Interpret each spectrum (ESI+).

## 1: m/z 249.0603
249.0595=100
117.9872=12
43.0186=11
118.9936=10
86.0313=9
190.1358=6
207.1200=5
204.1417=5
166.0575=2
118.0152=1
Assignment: No annotation. Retention time: 20.1 min.

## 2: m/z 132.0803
117.0563=100 C8H7N+•
132.0802=68 C9H10N+ (precursor)
115.0546=53 C9H7+ (NH3 lost)
86.0954=35
130.0641=35
44.0499=34 C2H6N+ (C7H4 lost)
41.0393=34 C3H5+ (C6H5N lost)
69.0702=33
62.9290=32
77.0378=11 C6H5+ (C3H5N lost)
Assignment: Ion formula C9H10N+; adduct and structure open. Likely class: Indoles and derivatives. Confidence 1.00. Retention time: 20.5 min.

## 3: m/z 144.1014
144.1008=100 C7H14NO2+ (precursor)
84.0816=25 C5H10N+ (C2H4O2 lost)
58.0641=24 C3H8N+ (C4H6O2 lost)
57.0332=17 C3H5O+ (C4H9NO lost)
59.0730=17
98.0968=15 C6H12N+ (CH2O2 lost)
60.0816=11 C3H10N+ (C4H4O2 lost)
41.0388=11 C3H5+ (C4H9NO2 lost)
115.0531=7
83.0473=7
Assignment: Ion formula C7H14NO2+; adduct and structure open. Confidence 0.99. Retention time: 21.7 min.

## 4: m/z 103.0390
43.0183=100 C2H3O+ (C2H4O2 lost)
57.0338=40 C3H5O+ (CH2O2 lost)
85.0290=23 C4H5O2+ (H2O lost)
58.0652=10
41.0387=7 C3H5+ (CH2O3 lost)
59.0713=6
103.0393=4 C4H7O3+ (precursor)
Assignment: Ion formula C4H7O3+; adduct and structure open. Confidence 1.00. Retention time: 21.8 min.

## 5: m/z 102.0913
58.0655=100 C3H8N+ (C2H4O lost)
59.0733=63
102.0907=15 C5H12NO+ (precursor)
Assignment: Ion formula C5H12NO+; adduct and structure open. Confidence 0.97. Retention time: 21.9 min.

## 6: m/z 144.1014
85.0281=100 C4H5O2+ (C3H9N lost)
144.1007=100 C7H14NO2+ (precursor)
103.0388=34
58.0658=21 C3H8N+ (C4H6O2 lost)
129.0665=17
41.0379=16 C3H5+ (C4H9NO2 lost)
44.0497=14 C2H6N+ (C5H8O2 lost)
84.0787=13
83.9304=7
57.0574=6
Assignment: Ion formula C7H14NO2+; adduct and structure open. Confidence 0.96. Retention time: 22.3 min.

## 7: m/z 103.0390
43.0184=100 C2H3O+ (C2H4O2 lost)
57.0336=29 C3H5O+ (CH2O2 lost)
41.0390=12 C3H5+ (CH2O3 lost)
85.0281=10 C4H5O2+ (H2O lost)
61.0284=4 C2H5O2+ (C2H2O lost)
103.0383=4 C4H7O3+ (precursor)
58.0650=4
Assignment: Ion formula C4H7O3+; adduct and structure open. Confidence 1.00. Retention time: 22.3 min.

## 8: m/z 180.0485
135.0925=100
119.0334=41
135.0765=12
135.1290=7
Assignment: Unknown. Retention time: 22.6 min.

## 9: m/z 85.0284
85.0274=100 C4H5O2+ (precursor)
43.0175=79 C2H3O+ (C2H2O lost)
57.0320=66
Assignment: Ion formula C4H5O2+; adduct and structure open. Another ion of the same compound would help confirm this. Confidence 0.98. Retention time: 22.7 min.

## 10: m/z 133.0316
61.0111=100 C2H5S+ (C3H4O2 lost)
87.0264=45 C4H7S+ (CH2O2 lost)
44.9801=42 CHS+ (C4H8O2 lost)
45.0345=18
53.0391=11 C4H5+ (CH4O2S lost)
78.0338=11
41.0391=10 C3H5+ (C2H4O2S lost)
49.0096=10 CH5S+ (C4H4O2 lost)
46.9950=8 CH3S+ (C4H6O2 lost)
58.9957=7 C2H3S+ (C3H6O2 lost)
Assignment: C5H9O2S+; most likely C5H8O2S as [M+H]+. No structure assigned. Confidence 0.95. Retention time: 23.1 min.
Structure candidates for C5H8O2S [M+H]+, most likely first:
3-methylsulfanyloxolan-2-one, CSC1CCOC1=O, p=0.23
something else, p=0.77

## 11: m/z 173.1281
113.1077=100 C6H13N2+ (C2H4O2 lost)
70.0670=31
116.0715=29 C5H10NO2+ (C3H7N lost)
98.0817=29
98.0595=22 C5H8NO+ (C3H9NO lost)
127.1224=22 C7H15N2+ (CH2O2 lost)
98.0936=19
102.0538=18
112.0979=18
173.1284=17 C8H17N2O2+ (precursor)
Assignment: C8H17N2O2+; most likely C8H16N2O2 as [M+H]+. No structure assigned. Confidence 0.96. Retention time: 23.3 min.

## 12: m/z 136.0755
91.0539=100 C7H7+ (CH3NO lost)
107.0489=19 C7H7O+ (CH3N lost)
119.0489=15 C8H7O+ (NH3 lost)
118.0632=11
95.0583=7
136.0732=6
119.0859=5
Assignment: Ion formula C8H10NO+; adduct and structure open. Confidence 1.00. Retention time: 23.5 min.

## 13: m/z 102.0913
59.0734=100
58.0655=99 C3H8N+ (C2H4O lost)
102.0903=10 C5H12NO+ (precursor)
74.0979=4
Assignment: Ion formula C5H12NO+; adduct and structure open. Likely class: Organonitrogen compounds. Confidence 0.97. Retention time: 23.6 min.

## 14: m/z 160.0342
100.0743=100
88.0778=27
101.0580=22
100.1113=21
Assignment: Not annotated. Retention time: 24.0 min.

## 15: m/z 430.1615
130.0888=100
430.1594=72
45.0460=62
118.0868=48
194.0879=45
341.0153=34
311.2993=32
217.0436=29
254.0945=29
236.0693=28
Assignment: No annotation. Retention time: 24.2 min.

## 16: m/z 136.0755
91.0543=100 C7H7+ (CH3NO lost)
107.0492=11 C7H7O+ (CH3N lost)
119.0491=10 C8H7O+ (NH3 lost)
136.0740=3 C8H10NO+ (precursor)
Assignment: Ion formula C8H10NO+; adduct and structure open. May be an in-source fragment. Confidence 1.00. Retention time: 24.3 min.

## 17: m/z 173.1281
113.1070=100 C6H13N2+ (C2H4O2 lost)
58.0654=48 C3H8N+ (C5H9NO2 lost)
70.0653=46 C4H8N+ (C4H9NO2 lost)
173.1262=24
127.1226=20 C7H15N2+ (CH2O2 lost)
85.0281=12 C4H5O2+ (C4H12N2 lost)
72.0806=9 C4H10N+ (C4H7NO2 lost)
84.0813=6 C5H10N+ (C3H7NO2 lost)
142.0858=6 C7H12NO2+ (CH5N lost)
98.0605=5 C5H8NO+ (C3H9NO lost)
Assignment: C8H17N2O2+; most likely C8H16N2O2 as [M+H]+. No structure assigned. Confidence 0.99. Retention time: 24.5 min.
Structure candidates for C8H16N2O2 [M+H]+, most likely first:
2-(1,4-dimethylpiperazin-2-yl)acetic acid, CN1CCN(C)C(CC(=O)O)C1, p=0.41
something else, p=0.59

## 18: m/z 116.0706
44.0499=100 C2H6N+ (C3H4O2 lost)
70.0647=94 C4H8N+ (CH2O2 lost)
116.0675=32
63.0233=23 C5H3+ (2 H2O + NH3 lost)
45.0329=21 C2H5O+ (C3H5NO lost)
42.0346=18 C2H4N+ (C3H6O2 lost)
57.0557=18
58.0644=16 C3H8N+ (C2H2O2 lost)
71.0712=13
43.0419=13
Assignment: Ion formula C5H10NO2+; adduct and structure open. Confidence 1.00. Retention time: 24.8 min.

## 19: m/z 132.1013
59.0734=100
58.0643=59 C3H8N+ (C3H6O2 lost)
132.1012=56 C6H14NO2+ (precursor)
60.0813=51 C3H10N+ (C3H4O2 lost)
86.0974=20
117.0576=13
62.9290=11
114.0895=10
73.0262=10
45.0342=9 C2H5O+ (C4H9NO lost)
Assignment: Ion formula C6H14NO2+; adduct and structure open. Likely class: Organonitrogen compounds. Confidence 1.00. Retention time: 25.1 min.
Structure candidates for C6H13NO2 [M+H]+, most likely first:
Beta-alanine betaine, C[N+](C)(C)CCC(=O)[O-], p=0.43
something else, p=0.57

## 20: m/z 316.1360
316.1356=100 C12H23NNaO7+ (precursor)
196.0932=64 C8H15NNaO3+ (C4H8O4 lost)
143.0311=61 C4H8NaO4+ (C8H15NO3 lost)
236.1236=22
201.0594=20
154.0826=18
218.1156=15
202.0671=13 C6H13NNaO5+ (C6H10O2 lost)
113.0214=11 C3H6NaO3+
280.1133=10
Assignment: C12H23NNaO7+; most likely C12H23NO7 as [M+Na]+. No structure assigned. Likely class: Carboxylic acids and derivatives. Confidence 0.98. Retention time: 25.3 min.
Structure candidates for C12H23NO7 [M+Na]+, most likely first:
CC(C)CC(NC(C=O)C(O)C(O)C(O)CO)C(=O)O, p=0.09
CCC(C)C(NC(C=O)C(O)C(O)C(O)CO)C(=O)O (in silico), p=0.08
something else, p=0.83

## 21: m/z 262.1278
216.1224=100 C10H18NO4+ (CH2O2 lost)
244.1170=36 C11H18NO5+ (H2O lost)
112.0401=27 C5H6NO2+ (C6H14O4 lost)
198.1122=27 C10H16NO3+ (CH2O2 + H2O lost)
114.0922=22 C6H12NO+ (C5H8O5 lost)
96.0462=21
72.0794=20
87.0312=17
71.0124=15 C3H3O2+ (C8H17NO4 lost)
118.0836=15
Assignment: C11H20NO6+; most likely C11H19NO6 as [M+H]+. No structure assigned. Confidence 0.84. Retention time: 25.3 min.
Structure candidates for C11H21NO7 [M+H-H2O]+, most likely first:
CC(C)C(NC(C=O)C(O)C(O)C(O)CO)C(=O)O, p=0.16
CC(C)C(NCC(=O)C(O)C(O)C(O)CO)C(=O)O, p=0.06
N-(1-Deoxy-1-fructosyl)valine, CC(C)C(NCC1(O)OC(CO)C(O)C1O)C(=O)O, p=0.05
N-(1-deoxy-fructopyranos-1-yl)-valine betaine, CC(C)C(NCC1(O)OCC(O)C(O)C1O)C(=O)O, p=0.05
something else, p=0.68

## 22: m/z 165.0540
95.0492=100 C6H7O+ (C3H2O2 lost)
123.0442=80 C7H7O2+ (C2H2O lost)
119.0493=44 C8H7O+ (CH2O2 lost)
77.0388=28 C6H5+ (C3H4O3 lost)
91.0550=14 C7H7+ (C2H2O3 lost)
79.0536=6 C6H7+ (C3H2O3 lost)
43.0181=5
103.0553=5
147.0394=4
109.0630=4
Assignment: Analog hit: Tropic acid | O=C(O)C(CO)c1ccccc1 | [M+H-H2O]+ | delta +15.9949 | +O. That gives C9H9O3+. Reads as an extra oxygen (hydroxylated or oxidized form). The formula is firmer than the structure. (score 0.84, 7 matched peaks). Retention time: 25.5 min.

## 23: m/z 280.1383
216.1220=100 C10H18NO4+ (CH2O2 + H2O lost)
118.0879=48
244.1160=34
72.0807=29 C4H10N+
262.1268=23 C11H20NO6+ (H2O lost)
143.0574=23
180.1003=21
127.0367=20
87.0319=19
97.0665=17
Assignment: C11H22NO7+; most likely C11H21NO7 as [M+H]+. No structure assigned. Likely class: Carboxylic acids and derivatives. Confidence 0.93. Retention time: 25.7 min.
Structure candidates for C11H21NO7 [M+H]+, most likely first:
CC(C)C(NCC(=O)C(O)C(O)C(O)CO)C(=O)O, p=0.10
N-(1-Deoxy-1-fructosyl)valine, CC(C)C(NCC1(O)OC(CO)C(O)C1O)C(=O)O, p=0.08
N-(1-deoxy-fructopyranos-1-yl)-valine betaine, CC(C)C(NCC1(O)OCC(O)C(O)C1O)C(=O)O, p=0.03
something else, p=0.79

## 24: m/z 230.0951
127.0328=100 C5H7N2S+ (C4H9NO2 lost)
60.0810=27 C3H10N+ (C6H6N2O2S lost)
98.0966=12
124.0877=8
97.0278=7
186.1059=7 C8H16N3S+ (CO2 lost)
69.0593=7
86.0966=5
42.0343=5 C2H4N+ (C7H12N2O2S lost)
128.1072=5
Assignment: C9H15N3O2S, [M+H]+: Ergothioneine or an isomer (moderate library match). C[N+](C)(C)C(Cc1cnc([S-])[nH]1)C(=O)O. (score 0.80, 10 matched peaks). Retention time: 25.8 min.

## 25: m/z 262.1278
216.1228=100 C10H18NO4+ (CH2O2 lost)
72.0808=71 C4H10N+ (C7H10O6 lost)
84.0812=63 C5H10N+ (C6H10O6 lost)
244.1178=60 C11H18NO5+ (H2O lost)
198.1094=53
56.0498=37 C3H6N+
127.0364=34
97.0293=32 C5H5O2+ (C6H15NO4 lost)
143.0570=30
126.0899=28
Assignment: Ion formula C11H20NO6+; adduct and structure open. Likely class: Carboxylic acids and derivatives. Confidence 1.00. Retention time: 25.9 min.
Structure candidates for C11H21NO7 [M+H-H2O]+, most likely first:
N-(1-Deoxy-1-fructosyl)valine, CC(C)C(NCC1(O)OC(CO)C(O)C1O)C(=O)O, p=0.15
CC(C)C(NCC(=O)C(O)C(O)C(O)CO)C(=O)O, p=0.10
N-(1-deoxy-fructopyranos-1-yl)-valine betaine, CC(C)C(NCC1(O)OCC(O)C(O)C1O)C(=O)O, p=0.04
something else, p=0.71

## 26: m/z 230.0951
127.0322=100 C5H7N2S+ (C4H9NO2 lost)
60.0816=31 C3H10N+ (C6H6N2O2S lost)
186.1044=10
86.0960=7
68.0500=7 C4H6N+ (C5H10N2O2S lost)
69.0698=7
44.0499=6
100.0213=5 C4H6NS+ (C5H10N2O2 lost)
69.0578=4
98.0964=4
Assignment: Level 3: C9H15N3O2S | [M+H]+ | Ergothioneine or isomer | C[N+](C)(C)C(Cc1cnc([S-])[nH]1)C(=O)O. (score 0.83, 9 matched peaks). Retention time: 26.3 min.

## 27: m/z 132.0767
44.0503=100 C2H6N+ (C2H4N2O2 lost)
90.0551=21 C3H8NO2+ (CH2N2 lost)
43.0297=16
Assignment: [M+H]+ of C4H9N3O2: Creatine, CN(CC(=O)O)C(=N)N. Likely class: Carboxylic acids and derivatives. Confidence 0.91. Retention time: 26.4 min.
Structure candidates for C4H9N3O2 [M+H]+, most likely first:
Creatine, CN(CC(=O)O)C(=N)N, p=0.91
something else, p=0.09

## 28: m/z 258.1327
97.0284=100 C5H5O2+ (C7H15NO3 lost)
212.1269=95 C11H18NO3+ (CH2O2 lost)
112.0380=70
83.0486=54 C5H7O+ (C7H13NO4 lost)
138.0546=52 C7H8NO2+ (C5H12O3 lost)
164.1050=49
210.1116=45 C11H16NO3+ (CH4O2 lost)
116.0720=41
84.0460=41
174.0549=40 C10H8NO2+ (C2H12O3 lost)
Assignment: Ion formula C12H20NO5+; adduct and structure open. Confidence 0.99. Retention time: 26.7 min.

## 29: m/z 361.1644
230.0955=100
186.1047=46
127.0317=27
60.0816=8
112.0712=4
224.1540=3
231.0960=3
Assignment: No annotation. Retention time: 26.8 min.

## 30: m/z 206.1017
86.0601=100 C4H8NO+ (C4H8O4 lost)
44.0502=68 C2H6N+ (C6H10O5 lost)
206.1026=62 C8H16NO5+ (precursor)
74.0606=62 C3H8NO+ (C5H8O4 lost)
56.0496=61 C3H6N+ (C5H10O5 lost)
62.0598=55 C2H8NO+ (C6H8O4 lost)
158.0808=32 C7H12NO3+ (CH4O2 lost)
188.0923=30 C8H14NO4+ (H2O lost)
83.0629=23
124.0836=21
Assignment: C8H16NO5+; most likely C8H15NO5 as [M+H]+. No structure assigned. Confidence 0.75. Retention time: 26.8 min.

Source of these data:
Organism: Homo sapiens
Instrument: 6545 Q-TOF LC/MS
Dose: 20 uL injection
Study: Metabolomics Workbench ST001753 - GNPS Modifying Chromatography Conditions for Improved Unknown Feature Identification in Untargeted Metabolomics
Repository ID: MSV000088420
